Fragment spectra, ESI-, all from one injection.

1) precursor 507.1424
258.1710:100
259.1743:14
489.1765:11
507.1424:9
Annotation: No annotation.

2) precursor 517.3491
74.0246:100 "C2H4NO2-"
130.0509:40 "C5H8NO3-"
258.1710:83 "C13H24NO4-"
427.1764:10
471.1660:44
Annotation: The ion is C26H49N2O8-. Class: Carboxylic acids and derivatives.

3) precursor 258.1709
74.0245:100 "C2H4NO2-"
116.0353:36 "C4H6NO3-"
130.0509:96 "C5H8NO3-"
258.1710:48 "precursor"
Annotation: C13H24NO4-; most likely C13H25NO4 as [M-H]-. No structure assigned. Class: Carboxylic acids and derivatives.
Structure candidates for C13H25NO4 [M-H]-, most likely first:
  3-hydroxyundecanoyl glycine, CCCCCCCCC(O)CC(=O)NCC(=O)O (in silico), p=0.11
  something else, p=0.89

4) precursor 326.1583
74.0247:44 "C2H4NO2-"
130.0511:55 "C5H8NO3-"
258.1712:100 "C13H24NO4- loss of CHNaO2"
326.1575:23 "precursor"
Annotation: C14H25NNaO6-; most likely C13H25NO4 as [M-H+HCOONa]-. No structure assigned. Class: Carboxylic acids and derivatives. Another ion of the same compound would help confirm this.

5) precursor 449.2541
59.0136:34 "C2H3O2-"
87.0451:33 "C4H7O2-"
107.0504:41 "C7H7O-"
123.0452:67 "C7H7O2-"
125.0607:25 "C7H9O2-"
155.0349:25 "C7H7O4-"
166.0636:28 "C9H10O3-•"
363.2540:64 "C22H35O4- loss of C3H2O3"
449.2556:100 "precursor"
Annotation: Tentative composition C25H37O7-.

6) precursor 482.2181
95.0138:19 "C5H3O2-"
97.0293:9 "C5H5O2-"
123.0089:100
124.0166:47 "C6H4O3-•"
175.0278:7
176.0350:7 "C9H6NO3-"
190.0513:11 "C10H8NO3-"
193.0870:16 "C11H13O3-"
202.0507:9 "C11H8NO3-"
220.0617:74 "C11H10NO4-"
344.0776:76 "C17H14NO7-"
413.1484:87 "C22H23NO7-•"
482.2202:11 "precursor"
Annotation: Tentative composition C27H32NO7-.

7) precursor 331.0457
199.0398:11 "C12H7O3-"
227.0348:8 "C13H7O4-"
243.0296:49 "C13H7O5- loss of C3H4O3"
271.0247:47
299.0195:65
315.0149:11
316.0222:12 "C15H8O8-•"
331.0459:100 "precursor"
Annotation: The ion is C16H11O8-.

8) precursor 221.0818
108.0218:7 "C6H4O2-•"
109.0296:7 "C6H5O2-"
109.0658:3 "C7H9O-"
121.0295:25 "C7H5O2-"
131.0867:2 "C10H11- loss of C2H2O4"
133.1023:2 "C10H13- loss of C2O4"
134.0375:3
159.0814:9 "C11H11O- loss of CH2O3"
175.0766:6 "C11H11O2- loss of CH2O2"
177.0921:47 "C11H13O2- loss of CO2"
203.0714:41 "C12H11O3- loss of H2O"
221.0819:100 "precursor"
Annotation: The ion is C12H13O4-.

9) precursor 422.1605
160.0403:6 "C9H6NO2-"
175.0273:14 "C9H5NO3-•"
176.0353:12 "C9H6NO3-"
190.0510:19 "C10H8NO3-"
202.0510:17 "C11H8NO3-"
220.0615:100 "C11H10NO4-"
353.0906:46 "C19H15NO6-•"
Annotation: Tentative composition C24H24NO6-.

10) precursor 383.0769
123.0087:5
182.0374:6
185.0608:9 "C12H9O2-"
197.0609:9 "C13H9O2-"
198.0323:8
213.0558:14 "C13H9O3-"
225.0560:8 "C14H9O3-"
226.0273:26
240.0430:9
241.0508:100 "C14H9O4-"
269.0454:6 "C15H9O5-"
285.0406:38 "C15H9O6- loss of C5H6O2"
313.0356:99 "C16H9O7- loss of C4H6O"
383.0771:24 "precursor"
Annotation: The ion is C20H15O8-.

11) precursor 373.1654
71.0137:11 "C3H3O2-"
73.0294:33 "C3H5O2-"
117.0195:68 "C4H5O4-"
123.0819:5 "C8H11O-"
213.1288:6 "C15H17O-"
229.1598:26 "C16H21O-"
255.1398:12 "C17H19O2-"
273.1495:28 "C17H21O3-"
373.1649:100 "precursor"
Annotation: The ion is C21H25O6-.

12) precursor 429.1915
164.0482:16 "C9H8O3-•"
165.0556:20 "C9H9O3-"
181.0508:21 "C9H9O4-"
182.0583:17 "C9H10O4-•"
325.1807:22 "C21H25O3-"
357.2079:100 "C22H29O4- loss of C2O3"
429.1915:98 "precursor"
Annotation: C24H29O7-; most likely C24H30O7 as [M-H]-. No structure assigned.

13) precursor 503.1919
71.0137:14 "C3H3O2-"
73.0292:58 "C3H5O2-"
117.0196:100 "C4H5O4-"
313.1446:11 "C19H21O4-"
313.1802:55 "C20H25O3-"
369.2089:16
413.1989:13
433.3575:7
457.1853:77
Annotation: The ion is C26H31O10-.

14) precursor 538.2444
123.0088:100
209.0822:15 "C11H13O4-"
260.0929:23 "C14H14NO4-"
383.1013:27 "C20H17NO7-•"
450.1931:16 "C26H28NO6- loss of C4H8O2"
452.1719:75 "C25H26NO7- loss of C5H10O"
469.1744:25 "C25H27NO8-•"
538.2487:41 "precursor"
Annotation: Tentative composition C30H36NO8-.

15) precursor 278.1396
74.0246:4 "C2H4NO2-"
85.0169:6
130.0873:2 "C6H12NO2-"
142.0874:3 "C7H12NO2-"
147.0453:12 "C9H7O2-"
164.0719:13 "C9H10NO2-"
278.1400:100 "precursor"
Annotation: The ion is C15H20NO4-. Class: Carboxylic acids and derivatives.

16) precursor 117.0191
71.0137:34 "C3H3O2- loss of CH2O2"
73.0293:100 "C3H5O2- loss of CO2"
99.9257:40
Annotation: The ion is C4H5O4-.

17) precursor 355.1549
73.0294:16 "C3H5O2-"
117.0195:29 "C4H5O4-"
211.1497:18 "C16H19-"
249.1649:5 "C19H21-"
251.1443:16 "C18H19O-"
255.1392:99 "C17H19O2-"
265.1598:6 "C19H21O- loss of C2H2O4"
267.1754:42 "C19H23O- loss of C2O4"
281.1180:6 "C18H17O3- loss of C3H6O2"
311.1656:26 "C20H23O3- loss of CO2"
355.1553:100 "precursor"
Annotation: The ion is C21H23O5-.

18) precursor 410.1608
175.0763:34 "C11H11O2-"
176.0353:14 "C9H6NO3-"
189.0432:8
190.0509:9 "C10H8NO3-"
334.1082:10 "C20H16NO4- loss of C3H8O2"
348.1242:13 "C21H18NO4- loss of C2H6O2"
352.1197:8 "C20H18NO5- loss of C3H6O"
378.1347:100 "C22H20NO5- loss of CH4O"
395.1374:18 "C22H21NO6-•"
410.1613:54 "precursor"
Annotation: C23H24NO6-; most likely C23H25NO6 as [M-H]-. No structure assigned.

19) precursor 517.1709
109.0295:100 "C6H5O2-"
181.0143:47 "C8H5O5-"
383.1859:20 "C23H27O5-"
427.1759:64 "C24H27O7- loss of C2H2O4"
471.1660:92 "C25H27O9- loss of CH2O2"
Annotation: The ion is C26H29O11-.

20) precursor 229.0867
78.9189:5
79.0553:5 "C6H7-"
105.0346:6 "C7H5O-"
122.0373:4
123.0452:85 "C7H7O2-"
147.0451:6 "C9H7O2- loss of C5H6O"
187.0764:6 "C12H11O2- loss of C2H2O"
229.0870:100 "precursor"
Annotation: C14H13O3-; most likely C14H14O3 as [M-H]-. No structure assigned.
Structure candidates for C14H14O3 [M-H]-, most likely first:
  Dihydroresveratrol, Oc1ccc(CCc2cc(O)cc(O)c2)cc1, p=0.22
  2-(3-hydroxy-5-methylphenoxy)-4-methylphenol, Cc1cc(O)cc(Oc2cc(C)ccc2O)c1, p=0.05
  3-(5-hydroxy-2-methylphenoxy)-4-methylphenol, Cc1ccc(O)cc1Oc1cc(O)ccc1C, p=0.03
  something else, p=0.70

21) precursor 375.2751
73.0294:21 "C3H5O2-"
117.0194:5 "C4H5O4-"
375.2752:100 "precursor"
Annotation: The ion is C20H39O6-.

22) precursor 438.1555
160.0406:16 "C9H6NO2-"
173.0477:5
175.0277:22 "C9H5NO3-•"
175.0766:38 "C11H11O2-"
176.0351:8 "C9H6NO3-"
189.0436:8
202.0511:30 "C11H8NO3-"
204.0668:7 "C11H10NO3-"
213.0429:5
217.0743:5
254.0823:4 "C15H12NO3-"
266.0827:6 "C16H12NO3-"
306.1132:5 "C19H16NO3-"
320.1295:7 "C20H18NO3-"
334.1086:11 "C20H16NO4-"
347.1162:15 "C21H17NO4-•"
351.1119:9
362.1400:19 "C22H20NO4- loss of C2H4O3"
366.1347:32 "C21H20NO5- loss of C3H4O2"
379.1432:55 "C22H21NO5-•"
394.1660:100 "C23H24NO5- loss of CO2"
438.1556:22 "precursor"
Annotation: The ion is C24H24NO7-.
